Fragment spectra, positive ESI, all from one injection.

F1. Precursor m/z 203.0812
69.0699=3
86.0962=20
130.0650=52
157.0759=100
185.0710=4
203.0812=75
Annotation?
Assigned ions: 185.0710 C11H9N2O+, 157.0759 C10H9N2+, 130.0650 C9H8N+. The ion is C11H11N2O2+. Elutes at 64 s.

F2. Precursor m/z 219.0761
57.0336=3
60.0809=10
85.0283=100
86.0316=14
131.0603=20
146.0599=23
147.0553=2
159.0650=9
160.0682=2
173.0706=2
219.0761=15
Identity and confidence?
Tentative composition C11H11N2O3+. Another ion of the same compound would help confirm this. Elutes at 65 s.

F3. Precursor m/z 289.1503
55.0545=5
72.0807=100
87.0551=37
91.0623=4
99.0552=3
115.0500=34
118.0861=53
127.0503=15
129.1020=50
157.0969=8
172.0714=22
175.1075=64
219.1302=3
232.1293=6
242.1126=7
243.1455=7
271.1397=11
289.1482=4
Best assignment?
Fragments: 175.1075 C7H15N2O3+, 72.0807 C4H10N+. Likely formula C11H20N4O5 ([M+H]+, ion C11H21N4O5+). Elutes at 65 s.
Ranked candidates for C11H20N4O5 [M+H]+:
- CC(C)C(NC(=O)CNC(=O)CNC(=O)CN)C(=O)O (in silico) 0.22
- something else 0.78

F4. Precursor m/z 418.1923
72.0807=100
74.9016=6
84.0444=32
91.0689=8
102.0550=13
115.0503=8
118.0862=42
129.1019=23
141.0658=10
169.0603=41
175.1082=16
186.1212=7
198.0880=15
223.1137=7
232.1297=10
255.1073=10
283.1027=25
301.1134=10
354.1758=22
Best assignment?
Peaks explained: 283.1027 C11H15N4O5+, 169.0603 C7H9N2O3+, 129.1019 C6H13N2O+, 118.0862 C5H12NO2+, 84.0444 C4H6NO+, 72.0807 C4H10N+. Likely formula C16H27N5O8 ([M+H]+, ion C16H28N5O8+). Elutes at 69 s.
Ranked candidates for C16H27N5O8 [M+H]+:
- CC(C)C(NC(=O)CNC(=O)CNC(=O)CNC(=O)C(N)CCC(=O)O)C(=O)O (in silico) 0.21
- something else 0.79

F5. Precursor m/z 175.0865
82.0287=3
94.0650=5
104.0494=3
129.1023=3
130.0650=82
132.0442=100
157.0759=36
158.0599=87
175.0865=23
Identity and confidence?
Assigned ions: 158.0599 C10H8NO+, 157.0759 C10H9N2+, 132.0442 C8H6NO+, 130.0650 C9H8N+, 94.0650 C6H8N+. Likely formula C10H10N2O ([M+H]+, ion C10H11N2O+). Elutes at 73 s.

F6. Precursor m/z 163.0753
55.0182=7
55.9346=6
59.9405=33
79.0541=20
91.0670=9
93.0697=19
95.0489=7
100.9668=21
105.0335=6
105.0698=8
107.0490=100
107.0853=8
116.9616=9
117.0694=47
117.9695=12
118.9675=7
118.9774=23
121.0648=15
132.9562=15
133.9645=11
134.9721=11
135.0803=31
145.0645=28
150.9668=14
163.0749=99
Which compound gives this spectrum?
The ion is C10H11O2+. Elutes at 194 s.

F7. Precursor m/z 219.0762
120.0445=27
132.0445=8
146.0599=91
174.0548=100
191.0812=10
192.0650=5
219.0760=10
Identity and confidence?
Fragment formulas: 174.0548 C10H8NO2+, 146.0599 C9H8NO+, 120.0445 C7H6NO+. Likely formula C11H10N2O3 ([M+H]+, ion C11H11N2O3+). Elutes at 204 s.

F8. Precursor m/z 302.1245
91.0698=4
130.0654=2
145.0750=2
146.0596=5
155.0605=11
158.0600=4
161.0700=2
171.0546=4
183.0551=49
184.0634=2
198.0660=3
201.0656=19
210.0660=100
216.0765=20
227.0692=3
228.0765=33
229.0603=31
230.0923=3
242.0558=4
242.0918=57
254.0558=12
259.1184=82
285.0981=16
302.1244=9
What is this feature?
Peaks explained: 259.1184 C13H15N4O2+, 242.0918 C13H12N3O2+, 229.0603 C12H9N2O3+, 228.0765 C12H10N3O2+, 210.0660 C12H8N3O+, 183.0551 C11H7N2O+. Likely formula C14H15N5O3 ([M+H]+, ion C14H16N5O3+). Elutes at 210 s.

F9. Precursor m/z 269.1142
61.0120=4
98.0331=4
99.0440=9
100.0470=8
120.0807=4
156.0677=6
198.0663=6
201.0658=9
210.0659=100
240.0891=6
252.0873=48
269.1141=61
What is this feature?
Fragment formulas: 252.0873 C13H10N5O+, 210.0659 C12H8N3O+, 198.0663 C11H8N3O+, 120.0807 C8H10N+. Likely formula C13H12N6O ([M+H]+, ion C13H13N6O+). Elutes at 215 s.
Ranked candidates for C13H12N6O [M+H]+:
- Nc1nc2nc(-c3ccc4c(c3)CNC4)[nH]c2c(=O)[nH]1 0.07
- Nc1nc2nc(C3CNc4ccccc43)[nH]c2c(=O)[nH]1 0.04
- 2-(2,4,6-triaminopyrido[2,3-d]pyrimidin-7-yl)phenol, Nc1nc(N)c2cc(N)c(-c3ccccc3O)nc2n1 0.03
- something else 0.86

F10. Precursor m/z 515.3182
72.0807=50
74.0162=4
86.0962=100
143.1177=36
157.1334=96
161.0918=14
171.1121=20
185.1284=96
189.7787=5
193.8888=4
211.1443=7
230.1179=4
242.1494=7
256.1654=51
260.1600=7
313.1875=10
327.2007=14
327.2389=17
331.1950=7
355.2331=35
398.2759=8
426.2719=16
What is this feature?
Main product ions: 256.1654 C12H22N3O3+, 185.1284 C9H17N2O2+, 157.1334 C8H17N2O+, 143.1177 C7H15N2O+, 86.0962 C5H12N+, 72.0807 C4H10N+. Likely formula C23H42N6O7 ([M+H]+, ion C23H43N6O7+). Elutes at 230 s.

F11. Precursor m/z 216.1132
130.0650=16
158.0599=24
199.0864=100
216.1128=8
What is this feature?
Assigned ions: 199.0864 C12H11N2O+, 158.0599 C10H8NO+, 130.0650 C9H8N+. Likely formula C12H13N3O ([M+H]+, ion C12H14N3O+). Elutes at 231 s.

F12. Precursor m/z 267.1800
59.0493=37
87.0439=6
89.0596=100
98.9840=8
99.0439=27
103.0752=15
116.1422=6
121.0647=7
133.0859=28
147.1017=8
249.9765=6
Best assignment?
Fragment formulas: 89.0596 C4H9O2+, 59.0493 C3H7O+. Likely formula C12H26O6 ([M+H]+, ion C12H27O6+). Class: Organooxygen compounds. Elutes at 240 s.
Ranked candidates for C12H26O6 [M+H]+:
- CC(O)COCCOCCOCCOCC(C)O 0.08
- CC(CO)OCCOCCOCCOC(C)CO 0.05
- OCCCOCCOCCOCCOCCCO 0.05
- CC(CO)OCC(C)OCCOCCOCCO (in silico) 0.04
- CC(O)COC(C)COCCOCCOCCO (in silico) 0.03
- something else 0.75

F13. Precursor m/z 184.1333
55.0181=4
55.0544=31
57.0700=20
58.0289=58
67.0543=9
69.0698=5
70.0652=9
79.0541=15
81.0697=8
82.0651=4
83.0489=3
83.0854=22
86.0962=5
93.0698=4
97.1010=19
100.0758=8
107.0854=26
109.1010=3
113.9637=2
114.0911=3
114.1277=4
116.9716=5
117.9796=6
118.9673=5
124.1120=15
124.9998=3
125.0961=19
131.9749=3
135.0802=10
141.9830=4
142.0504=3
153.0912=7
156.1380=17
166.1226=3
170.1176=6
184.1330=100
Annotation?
Main product ions: 58.0289 C2H4NO+, 55.0544 C4H7+. The ion is C10H18NO2+. Elutes at 251 s.

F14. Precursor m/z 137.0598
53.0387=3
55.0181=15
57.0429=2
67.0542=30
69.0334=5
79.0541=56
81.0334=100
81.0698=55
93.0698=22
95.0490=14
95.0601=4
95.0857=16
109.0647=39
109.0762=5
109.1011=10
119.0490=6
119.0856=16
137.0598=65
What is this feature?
Peaks explained: 109.0647 C7H9O+, 81.0698 C6H9+, 81.0334 C5H5O+, 79.0541 C6H7+. The ion is C8H9O2+. May be an in-source fragment. Elutes at 252 s.

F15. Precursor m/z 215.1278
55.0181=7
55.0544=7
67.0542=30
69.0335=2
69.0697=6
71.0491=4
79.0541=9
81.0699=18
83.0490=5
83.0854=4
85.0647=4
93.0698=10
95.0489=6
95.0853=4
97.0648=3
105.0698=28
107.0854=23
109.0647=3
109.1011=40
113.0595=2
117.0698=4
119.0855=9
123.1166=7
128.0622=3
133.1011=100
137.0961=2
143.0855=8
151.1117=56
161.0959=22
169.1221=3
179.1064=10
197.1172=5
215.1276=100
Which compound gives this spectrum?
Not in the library, but it fragments like Dodecanedioic acid (O=C(O)CCCCCCCCCCC(=O)O) offset by -16.0313 = -CH4. Ion C11H19O4+, neutral C11H18O4. The formula is firmer than the structure. Elutes at 254 s.

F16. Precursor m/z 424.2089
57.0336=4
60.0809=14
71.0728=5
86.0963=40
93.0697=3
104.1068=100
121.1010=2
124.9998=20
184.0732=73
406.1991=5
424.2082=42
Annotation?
Likely formula C18H34NO8P ([M+H]+, ion C18H35NO8P+). Elutes at 257 s.

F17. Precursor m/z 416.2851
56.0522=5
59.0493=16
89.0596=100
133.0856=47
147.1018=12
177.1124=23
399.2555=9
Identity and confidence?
Fragment formulas: 177.1124 C8H17O4+, 133.0856 C6H13O3+, 89.0596 C4H9O2+, 59.0493 C3H7O+. Likely formula C18H38O9 ([M+NH4]+, ion C18H42NO9+). Elutes at 264 s.
Ranked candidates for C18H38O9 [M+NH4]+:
- CC(O)COC(C)COCCOCCOCCOCCOCCOCCO (in silico) 0.13
- COCCOCCOCCOCCOCCOCCOCCOCCCO 0.05
- COCCOCCOCCOCCOCCOCCOCCOCCOC 0.05
- CC(CO)OCC(C)OCCOCCOCCOCCOCCOCCO (in silico) 0.03
- something else 0.74

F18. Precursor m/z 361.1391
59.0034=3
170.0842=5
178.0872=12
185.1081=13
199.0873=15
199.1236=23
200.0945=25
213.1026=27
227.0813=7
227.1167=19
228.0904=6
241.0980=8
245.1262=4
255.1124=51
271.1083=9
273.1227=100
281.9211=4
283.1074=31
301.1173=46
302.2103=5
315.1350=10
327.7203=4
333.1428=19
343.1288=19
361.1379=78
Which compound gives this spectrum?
Fragment formulas: 273.1227 C15H17N2O3+, 255.1124 C15H15N2O2+. Likely formula C18H20N2O6 ([M+H]+, ion C18H21N2O6+). Elutes at 266 s.
Ranked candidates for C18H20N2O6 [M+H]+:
- CC1=C(CCC(=O)O)C(=Cc2[nH]c(C=O)c(C)c2CCC(=O)O)NC1=O (in silico) 0.09
- Cc1c(-c2[nH]c(C=O)c(CCC(=O)O)c2C)[nH]c(C=O)c1CCC(=O)O (in silico) 0.03
- Cc1c(C=O)[nH]c(-c2[nH]c(C=O)c(C)c2CCC(=O)O)c1CCC(=O)O (in silico) 0.03
- something else 0.85

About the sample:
Organism: Mus musculus
Acquired on: Q Exactive
Study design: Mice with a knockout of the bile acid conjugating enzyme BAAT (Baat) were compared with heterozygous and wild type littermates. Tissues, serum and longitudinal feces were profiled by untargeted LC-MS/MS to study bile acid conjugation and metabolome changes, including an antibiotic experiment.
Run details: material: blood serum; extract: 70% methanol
Data set: BAAT knockout mouse metabolome
